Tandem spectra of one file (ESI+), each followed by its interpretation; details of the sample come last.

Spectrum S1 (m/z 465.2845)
LARGE, >25%	81.0700 [C6H9+], 85.0648 [C5H9O+], 95.0855 [C7H11+], 99.0804 [C6H11O+], 107.0855 [C8H11+], 111.0804 [C7H11O+], 119.0855 [C9H11+], 121.1011 [C9H13+], 133.1010 [C10H13+], 147.1166 [C11H15+], 159.1167 [C12H15+], 173.1325 [C13H17+], 389.2325 [C23H33O5+ (loss of C3H8O2)], 429.2600
SMALL, <25%	69.0702 [C5H9+], 171.1165 [C13H15+], 207.1376 [C13H19O2+], 411.2496
Assignment: The ion is C26H41O7+. Retention time: 240 s.

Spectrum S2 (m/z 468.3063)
LARGE, >25%	110.0712 [C5H8N3+], 156.0768 [C6H10N3O2+], 468.3065 [precursor]
SMALL, <25%	67.0545 [C5H7+], 69.0702 [C5H9+], 81.0700 [C6H9+], 83.0604, 93.0699 [C7H9+], 95.0603 [C5H7N2+], 95.0855 [C7H11+], 107.0855 [C8H11+], 109.1011 [C8H13+], 112.0869 [C5H10N3+], 121.1010, 125.0960 [C8H13O+], 277.2162 [C18H29O2+ (loss of C6H13N3O4)], 345.1445, 422.3013 [C23H40N3O4+ (loss of CH2O2)]
Assignment: Ion C24H42N3O6+, likely [M+H]+ of C24H41N3O6; structure open. Retention time: 241 s.

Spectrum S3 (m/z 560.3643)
LARGE, >25%	89.0597 [C4H9O2+], 129.0909 [C7H13O2+]
SMALL, <25%	57.0702, 70.0654, 81.0700, 85.0649, 86.0966, 87.0441, 109.1013, 130.0945, 133.0859 [C6H13O3+], 177.1125, 180.1017, 199.1326, 543.3323
Assignment: Ion C25H54NO12+, likely [M+NH4]+ of C25H50O12; structure open. Retention time: 253 s.
Possible structures for C25H50O12 [M+NH4]+ (probability): CCC(C)C(=O)OCCOCCOCCOCCOCCOCCOCCOCCOCCOCCO, p=19%; CCCCC(=O)OCCOCCOCCOCCOCCOCCOCCOCCOCCOCCO (in silico), p=7%; CC(C)CC(=O)OCCOCCOCCOCCOCCOCCOCCOCCOCCOCCO (in silico), p=5%; none of these, p=69%

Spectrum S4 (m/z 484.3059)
LARGE, >25%	484.3060 [precursor]
SMALL, <25%	81.0700 [C6H9+], 89.0597, 93.0699 [C7H9+], 95.0854 [C7H11+], 107.0855 [C8H11+], 109.1012 [C8H13+], 133.0858, 145.1010 [C11H13+], 166.0865 [C9H12NO2+], 180.1015 [C10H14NO2+], 229.1433 [C12H21O4+], 359.1597, 430.2737 [C29H36NO2+ (loss of 3 H2O)], 448.2845 [C29H38NO3+ (loss of 2 H2O)], 449.2833, 466.2948 [C29H40NO4+ (loss of H2O)], 467.2979
Assignment: Tentative composition C29H42NO5+. Retention time: 254 s.

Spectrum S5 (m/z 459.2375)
LARGE, >25%	95.0491 [C6H7O+], 381.2059 [C24H29O4+ (loss of C2H6O3)], 399.2166 [C24H31O5+ (loss of C2H4O2)]
SMALL, <25%	67.0545 [C5H7+], 81.0336 [C5H5O+], 107.0855 [C8H11+], 119.0855 [C9H11+], 121.1011 [C9H13+], 145.1011 [C11H13+], 185.0959 [C13H13O+], 293.1894 [C21H25O+ (loss of C5H10O6)], 305.1756 [C18H25O4+ (loss of C8H10O3)], 321.1841 [C22H25O2+ (loss of C4H10O5)], 337.1799 [C22H25O3+ (loss of C4H10O4)], 339.1953 [C22H27O3+ (loss of C4H8O4)], 353.2112 [C23H29O3+ (loss of C3H6O4)], 363.1960 [C24H27O3+ (loss of C2H8O4)], 459.2363 [precursor]
Assignment: The ion is C26H35O7+. Retention time: 257 s.

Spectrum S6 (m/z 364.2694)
LARGE, >25%	275.1998 [C18H27O2+ (loss of H11NO4)], 293.2103 [C18H29O3+ (loss of H9NO3)], 311.2207 [C18H31O4+ (loss of 2 H2O + NH3)]
SMALL, <25%	81.0699 [C6H9+], 93.0698 [C7H9+], 95.0854 [C7H11+], 107.0854 [C8H11+], 109.1010 [C8H13+], 121.0647 [C8H9O+], 121.1010 [C9H13+], 133.1011 [C10H13+], 145.1010 [C11H13+], 147.1167 [C11H15+], 153.0909 [C9H13O2+], 167.1065 [C10H15O2+ (loss of C8H23NO4)], 257.1895, 265.2156 [C17H29O2+ (loss of CH9NO4)], 294.2137
Assignment: Ion C18H38NO6+, likely [M+NH4]+ of C18H34O6; structure open. Class: Fatty Acyls. Retention time: 258 s.
Possible structures for C18H34O6 [M+NH4]+ (probability): Phloionic acid, O=C(O)CCCCCCCC(O)C(O)CCCCCCCC(=O)O, p=46%; none of these, p=54%

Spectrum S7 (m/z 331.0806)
LARGE, >25%	331.0807 [precursor]
SMALL, <25%	67.0545 [C5H7+], 81.0699 [C6H9+], 93.0698 [C7H9+], 95.0854, 107.0856, 109.1013, 121.1011, 133.1011, 166.1226, 184.1331, 202.1434, 212.2007, 270.0517 [C15H10O5+•], 277.2156, 295.2256, 298.0463 [C16H10O6+•], 316.0573 [C16H12O7+•]
Assignment: The ion is C17H15O7+. Retention time: 260 s.

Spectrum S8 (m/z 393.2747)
LARGE, >25%	70.0654 [C4H8N+], 87.0917 [C4H11N2+], 357.2529 [C22H33N2O2+ (loss of 2 H2O)], 375.2641 [C22H35N2O3+ (loss of H2O)]
SMALL, <25%	67.0545 [C5H7+], 79.0543 [C6H7+], 81.0700 [C6H9+], 88.0757 [C4H10NO+], 93.0698 [C7H9+], 95.0855 [C7H11+], 107.0855 [C8H11+], 109.1011 [C8H13+], 121.1011 [C9H13+], 147.0803 [C10H11O+], 243.1741 [C17H23O+ (loss of C5H14N2O3)], 271.1687, 328.2267 [C21H30NO2+ (loss of CH7NO2)], 393.2739 [precursor]
Assignment: Ion C22H37N2O4+, likely [M+H]+ of C22H36N2O4; structure open. Retention time: 263 s.

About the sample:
Organism: Homo sapiens
Instrument: Q Exactive
Study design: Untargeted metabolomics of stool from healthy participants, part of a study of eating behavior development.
Clinical group: healthy
Method: C18 RP-UHPLC, Q Exactive, positive mode
Extract: ethanol-water (9:1)
Material: stool
Title: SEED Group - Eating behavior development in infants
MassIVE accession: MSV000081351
